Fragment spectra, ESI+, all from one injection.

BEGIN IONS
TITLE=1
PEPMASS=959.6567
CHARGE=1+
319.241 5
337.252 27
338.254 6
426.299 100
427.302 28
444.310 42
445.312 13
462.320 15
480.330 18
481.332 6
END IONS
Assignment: Composition C54H91N2O12+; not identified further. Class: Steroids and steroid derivatives. Estimated probability 0.95. Eluted at 292 s.
Ranked candidates for C27H45NO6 [2M+H]+: 13% Cholylsarcosine, CC(CCC(=O)N(C)CC(=O)O)C1CCC2C3C(O)CC4CC(O)CCC4(C)C3CC(O)C12C | 13% COC1CC2CC(O)CCC2(C)C2CC(O)C3(C)C(C(C)CCC(=O)NCC(=O)O)CCC3C12 | 10% COC1CCC2(C)C(C1)CC(O)C1C2CC(O)C2(C)C(C(C)CCC(=O)NCC(=O)O)CCC12 | 9% COC(=O)CNC(=O)CCC(C)C1CCC2C3C(O)CC4CC(O)CCC4(C)C3CC(O)C12C (in silico) | 6% Ala-CA, CC(NC(=O)CCC(C)C1CCC2C3C(O)CC4CC(O)CCC4(C)C3CC(O)C12C)C(=O)O | 49% something else

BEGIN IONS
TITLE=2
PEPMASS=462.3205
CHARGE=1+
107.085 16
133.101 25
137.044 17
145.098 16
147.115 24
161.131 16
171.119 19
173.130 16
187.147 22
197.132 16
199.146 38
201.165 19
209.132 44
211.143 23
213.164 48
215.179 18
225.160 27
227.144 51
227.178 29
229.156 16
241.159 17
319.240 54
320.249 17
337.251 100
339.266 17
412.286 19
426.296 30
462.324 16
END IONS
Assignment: Composition C27H44NO5+; not identified further. Class: Steroids and steroid derivatives. Estimated probability 1.00. Eluted at 292 s.

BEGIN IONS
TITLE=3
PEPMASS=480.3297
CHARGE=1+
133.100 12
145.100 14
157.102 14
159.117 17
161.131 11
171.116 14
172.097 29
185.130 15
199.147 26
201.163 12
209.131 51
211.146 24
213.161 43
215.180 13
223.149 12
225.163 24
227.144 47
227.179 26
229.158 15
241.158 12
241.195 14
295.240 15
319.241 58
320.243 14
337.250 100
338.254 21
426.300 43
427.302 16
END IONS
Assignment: Assigned ions: 337.250 C24H33O+, 319.241 C24H31+, 209.131 C16H17+. C27H45NO6, seen as [M+H]+. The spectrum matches Ala-CA, CC(NC(=O)CCC(C)C1CCC2C3C(O)CC4CC(O)CCC4(C)C3CC(O)C12C)C(=O)O (MSI level 2). Eluted at 293 s.

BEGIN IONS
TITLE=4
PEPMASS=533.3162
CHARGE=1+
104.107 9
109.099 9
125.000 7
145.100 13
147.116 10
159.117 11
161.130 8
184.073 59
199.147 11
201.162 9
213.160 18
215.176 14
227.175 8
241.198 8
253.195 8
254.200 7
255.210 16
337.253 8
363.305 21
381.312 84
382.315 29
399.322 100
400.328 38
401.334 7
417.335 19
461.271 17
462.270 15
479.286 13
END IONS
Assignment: Assigned ions: 417.335 C24H49O3S+, 399.322 C24H47O2S+, 381.312 C24H45OS+. Level 2: C27H48O8S | [M+H]+ | C1(O)CC2C(C(O)CC3CC(O)CCC32C)C2CCC(C(C)CCCC(C)(O)COS(=O)(=O)O)C12C. Belongs to Lipids and lipid-like molecules > Steroids and steroid derivatives. Eluted at 293 s.

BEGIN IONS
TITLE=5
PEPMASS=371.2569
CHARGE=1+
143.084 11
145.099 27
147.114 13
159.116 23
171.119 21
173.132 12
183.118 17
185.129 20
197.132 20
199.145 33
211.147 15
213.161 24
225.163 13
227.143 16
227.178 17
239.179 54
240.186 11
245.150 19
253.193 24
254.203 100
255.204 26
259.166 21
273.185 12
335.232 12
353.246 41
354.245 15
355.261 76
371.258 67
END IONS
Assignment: Assigned ions: 353.246 C24H33O2+, 239.179 C18H23+, 199.145 C15H19+, 145.099 C11H13+. Level 3: related to the [M+H-2H2O]+ ion of cholic acid, CC(CCC(=O)O)C1CCC2C3C(O)CC4CC(O)CCC4(C)C3CC(O)C12C, with -H2 (-2.0157 Da). Ion formula C24H35O3+. Treat the relationship as a lead only. Eluted at 296 s.

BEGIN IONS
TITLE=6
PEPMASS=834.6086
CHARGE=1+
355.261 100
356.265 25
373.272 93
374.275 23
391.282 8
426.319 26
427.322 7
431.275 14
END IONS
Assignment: Assigned ions: 426.319 C24H44NO5+, 373.272 C24H37O3+, 355.261 C24H35O2+. Composition C48H84NO10+; not identified further. Estimated probability 0.97. Eluted at 300 s.

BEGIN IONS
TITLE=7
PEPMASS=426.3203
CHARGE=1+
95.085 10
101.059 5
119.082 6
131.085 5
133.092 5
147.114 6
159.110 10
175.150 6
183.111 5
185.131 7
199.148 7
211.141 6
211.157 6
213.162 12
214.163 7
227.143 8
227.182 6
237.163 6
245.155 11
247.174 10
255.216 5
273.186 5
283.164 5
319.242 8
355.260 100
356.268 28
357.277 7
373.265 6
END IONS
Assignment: cholic acid, CC(CCC(=O)O)C1CCC2C3C(O)CC4CC(O)CCC4(C)C3CC(O)C12C or a close isomer (C24H40O5, [M+NH4]+). Estimated probability 0.94. Eluted at 306 s.
Ranked candidates for C24H40O5 [M+NH4]+: 43% cholic acid, CC(CCC(=O)O)C1CCC2C3C(O)CC4CC(O)CCC4(C)C3CC(O)C12C | 10% Muricholic acid, CC(CCC(=O)O)C1CCC2C3C(O)C(O)C4CC(O)CCC4(C)C3CCC12C | 7% CC(CCC(=O)O)C1C(O)CC2C3C(O)CC4CCCCC4(C)C3CC(O)C21C | 5% CC(CCC(=O)O)C1CC(O)C2C3CCC4CC(O)CCC4(C)C3C(O)CC12C | 4% 1,3,12-Trihydroxycholan-24-oic acid, CC(CCC(=O)O)C1CCC2C3CCC4CC(O)CC(O)C4(C)C3CC(O)C12C | 31% something else

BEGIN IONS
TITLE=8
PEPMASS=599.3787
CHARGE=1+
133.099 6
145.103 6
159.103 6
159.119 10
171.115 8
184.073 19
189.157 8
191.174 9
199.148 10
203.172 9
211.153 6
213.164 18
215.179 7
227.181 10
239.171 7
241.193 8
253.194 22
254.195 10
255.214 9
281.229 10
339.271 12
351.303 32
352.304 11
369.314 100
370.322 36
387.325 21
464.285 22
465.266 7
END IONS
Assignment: Likely formula C32H54O10 ([M+H]+, ion C32H55O10+). Class: Steroids and steroid derivatives. Estimated probability 0.90. Eluted at 306 s.

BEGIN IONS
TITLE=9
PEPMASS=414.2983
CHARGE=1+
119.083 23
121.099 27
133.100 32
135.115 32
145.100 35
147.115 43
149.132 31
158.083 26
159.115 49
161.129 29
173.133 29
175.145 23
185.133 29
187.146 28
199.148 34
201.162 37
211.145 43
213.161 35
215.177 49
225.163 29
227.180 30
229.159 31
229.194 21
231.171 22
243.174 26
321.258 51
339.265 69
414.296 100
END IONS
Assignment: Fragment formulas: 339.265 C24H35O+, 321.258 C24H33+, 215.177 C16H23+, 159.115 C12H15+. Composition C26H40NO3+; not identified further. Class: Steroids and steroid derivatives. Estimated probability 1.00. Eluted at 309 s.

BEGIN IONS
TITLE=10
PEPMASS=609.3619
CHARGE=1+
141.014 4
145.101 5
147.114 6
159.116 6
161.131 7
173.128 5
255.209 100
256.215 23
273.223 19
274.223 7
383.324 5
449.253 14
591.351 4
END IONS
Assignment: Fragments: 449.253 C25H37O7+, 383.324 C27H43O+, 255.209 C19H27+, 161.131 C12H17+, 159.116 C12H15+, 145.101 C11H13+. Likely formula C33H52O10 ([M+H]+, ion C33H53O10+). Class: Steroids and steroid derivatives. Estimated probability 0.96. Eluted at 313 s.

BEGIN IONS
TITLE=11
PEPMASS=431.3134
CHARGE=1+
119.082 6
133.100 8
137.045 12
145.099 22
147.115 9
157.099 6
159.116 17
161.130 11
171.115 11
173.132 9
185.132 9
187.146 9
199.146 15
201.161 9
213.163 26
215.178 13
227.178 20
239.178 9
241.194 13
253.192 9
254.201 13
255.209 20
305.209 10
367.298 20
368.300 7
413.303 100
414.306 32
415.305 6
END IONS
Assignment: Composition C27H43O4+; not identified further. Class: Steroids and steroid derivatives. Estimated probability 1.00. Eluted at 313 s.

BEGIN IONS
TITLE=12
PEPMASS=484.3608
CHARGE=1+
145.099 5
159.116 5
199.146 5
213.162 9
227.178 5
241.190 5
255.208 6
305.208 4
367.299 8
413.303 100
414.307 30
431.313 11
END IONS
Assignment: Main product ions: 431.313 C27H43O4+, 413.303 C27H41O3+. Likely formula C27H46O6 ([M+NH4]+, ion C27H50NO6+). Class: Steroids and steroid derivatives. Estimated probability 0.95. Eluted at 314 s.
Ranked candidates for C27H46O6 [M+NH4]+: 13% CC(CCC(O)C(C)C(=O)O)C1CCC2C3C(O)CC4CC(O)CCC4(C)C3CC(O)C12C | 11% CC(CCCC(C)(O)C(=O)O)C1CCC2C3C(O)CC4CC(O)CCC4(C)C3CC(O)C12C | 3% CC(CCC(O)C(C)C(=O)O)C1C(O)CC2C3C(O)CC4CC(O)CCC4(C)C3CCC21C | 73% something else

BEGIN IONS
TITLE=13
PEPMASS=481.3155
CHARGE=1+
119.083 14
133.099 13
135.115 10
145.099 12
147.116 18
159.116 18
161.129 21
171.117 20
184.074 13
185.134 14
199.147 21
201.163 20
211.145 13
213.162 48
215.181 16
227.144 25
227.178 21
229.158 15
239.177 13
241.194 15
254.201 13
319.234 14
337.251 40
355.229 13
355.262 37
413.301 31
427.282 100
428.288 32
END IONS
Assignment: Fragment formulas: 427.282 C27H39O4+, 337.251 C24H33O+, 213.162 C16H21+. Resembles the [M+H]+ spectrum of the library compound (COC(=O)CCC(C)C1CC(O)C2C3C(O)CC4CC(O)CCC4(C)C3CCC12C, m/z 423.3105); the precursor differs by +C2H2O2. Formula C27H44O7, [M+H]+. The scaffold is a hypothesis. Eluted at 316 s.

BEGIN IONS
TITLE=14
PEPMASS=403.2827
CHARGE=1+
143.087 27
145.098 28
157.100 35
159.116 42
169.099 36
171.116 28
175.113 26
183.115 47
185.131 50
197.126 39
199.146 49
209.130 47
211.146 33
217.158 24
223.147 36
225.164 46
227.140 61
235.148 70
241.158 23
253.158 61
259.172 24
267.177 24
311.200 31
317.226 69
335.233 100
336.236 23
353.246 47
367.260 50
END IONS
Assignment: Fragments: 335.233 C24H31O+, 317.226 C24H29+, 227.140 C16H19O+. Composition C25H39O4+; not identified further. Class: Steroids and steroid derivatives. Estimated probability 0.99. Eluted at 320 s.
Ranked candidates: 38% COC(=O)CCC(C)C1CCC2C3C(=O)CC4CC(O)CCC4(C)C3CC(O)C12C as [M+H-H2O]+ | 10% COC(=O)CCC(C)C1CC(O)C2C3C(O)CC4CC(O)CCC4(C)C3CC(O)C12C as [M+H-2H2O]+ | 52% something else

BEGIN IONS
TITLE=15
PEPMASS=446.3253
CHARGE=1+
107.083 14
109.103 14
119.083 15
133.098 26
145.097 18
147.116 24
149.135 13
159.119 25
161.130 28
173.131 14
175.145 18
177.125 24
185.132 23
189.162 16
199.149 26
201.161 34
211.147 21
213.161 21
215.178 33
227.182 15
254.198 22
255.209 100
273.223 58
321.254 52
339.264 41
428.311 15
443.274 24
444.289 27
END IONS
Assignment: Assigned ions: 339.264 C24H35O+, 321.254 C24H33+, 273.223 C19H29O+, 255.209 C19H27+, 215.178 C16H23+, 201.161 C15H21+. Composition C27H44NO4+; not identified further. Class: Steroids and steroid derivatives. Estimated probability 0.98. Eluted at 325 s.

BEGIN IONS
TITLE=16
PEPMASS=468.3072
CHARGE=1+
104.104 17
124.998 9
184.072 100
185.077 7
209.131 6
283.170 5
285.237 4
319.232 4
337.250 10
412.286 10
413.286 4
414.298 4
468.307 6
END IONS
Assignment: Composition C22H47NO7P+; not identified further. Class: Glycerophospholipids. Estimated probability 1.00. Eluted at 327 s.

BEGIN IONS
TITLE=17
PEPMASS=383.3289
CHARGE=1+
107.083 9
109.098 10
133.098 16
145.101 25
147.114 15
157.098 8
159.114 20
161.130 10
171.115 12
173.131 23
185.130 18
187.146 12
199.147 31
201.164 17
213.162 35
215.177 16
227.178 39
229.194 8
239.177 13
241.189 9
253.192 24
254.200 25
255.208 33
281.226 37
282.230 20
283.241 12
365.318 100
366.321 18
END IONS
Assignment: Composition C27H43O+; not identified further. Estimated probability 1.00. Eluted at 328 s.

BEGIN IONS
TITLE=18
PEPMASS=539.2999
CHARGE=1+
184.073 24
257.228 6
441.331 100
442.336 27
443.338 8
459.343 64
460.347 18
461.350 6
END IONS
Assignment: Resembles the [M+Na]+ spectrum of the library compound (CC(CCC(CCO)OS(=O)(=O)O)C1CCC2C3C(O)CC4CC(O)CCC4(C)C3CC(O)C12C, m/z 541.2806); the precursor differs by +CH2 -O. Ion C27H48NaO7S+, neutral C27H48O7S. The link is tentative. Eluted at 329 s.

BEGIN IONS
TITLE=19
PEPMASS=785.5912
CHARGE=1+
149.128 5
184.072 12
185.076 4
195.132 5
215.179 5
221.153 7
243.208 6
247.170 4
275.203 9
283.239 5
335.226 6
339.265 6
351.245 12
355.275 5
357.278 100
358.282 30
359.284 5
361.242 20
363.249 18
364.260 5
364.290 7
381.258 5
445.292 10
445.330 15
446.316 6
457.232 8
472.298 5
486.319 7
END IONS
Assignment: Composition C48H81O8+; not identified further. Estimated probability 0.97. Eluted at 337 s.

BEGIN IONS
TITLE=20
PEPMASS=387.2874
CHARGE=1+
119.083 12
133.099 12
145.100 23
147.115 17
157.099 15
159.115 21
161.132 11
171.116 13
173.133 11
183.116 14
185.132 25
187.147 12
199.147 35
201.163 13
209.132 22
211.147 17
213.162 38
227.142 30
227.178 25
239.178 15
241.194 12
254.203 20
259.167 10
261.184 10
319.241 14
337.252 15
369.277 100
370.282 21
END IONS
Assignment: Fragment formulas: 369.277 C25H37O2+, 213.162 C16H21+. Composition C25H39O3+; not identified further. Class: Steroids and steroid derivatives. Estimated probability 1.00. Eluted at 338 s.

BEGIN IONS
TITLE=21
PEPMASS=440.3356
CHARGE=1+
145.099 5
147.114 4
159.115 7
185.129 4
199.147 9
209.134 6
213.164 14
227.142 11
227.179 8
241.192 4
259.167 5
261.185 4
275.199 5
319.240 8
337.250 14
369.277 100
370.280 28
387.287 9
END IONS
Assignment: Formula C25H42O5, ion [M+NH4]+. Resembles Cholic Acid, Methyl Ester (COC(=O)CCC(C)C1CCC2C3C(O)CC4CC(O)CCC4(C)C3CC(O)C12C) but not peak for peak; possibly an isomer. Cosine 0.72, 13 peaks. Eluted at 338 s.

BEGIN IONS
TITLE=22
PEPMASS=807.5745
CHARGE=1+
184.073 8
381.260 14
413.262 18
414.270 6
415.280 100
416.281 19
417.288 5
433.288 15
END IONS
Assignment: Composition C48H80NaO8+; not identified further. Class: Steroids and steroid derivatives. Estimated probability 1.00. Eluted at 342 s.

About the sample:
Source given for the study: animalia
Acquired on: maXis
Preparation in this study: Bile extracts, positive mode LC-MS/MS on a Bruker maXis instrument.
Material: bile
Method: positive mode LC-MS/MS, maXis
Title: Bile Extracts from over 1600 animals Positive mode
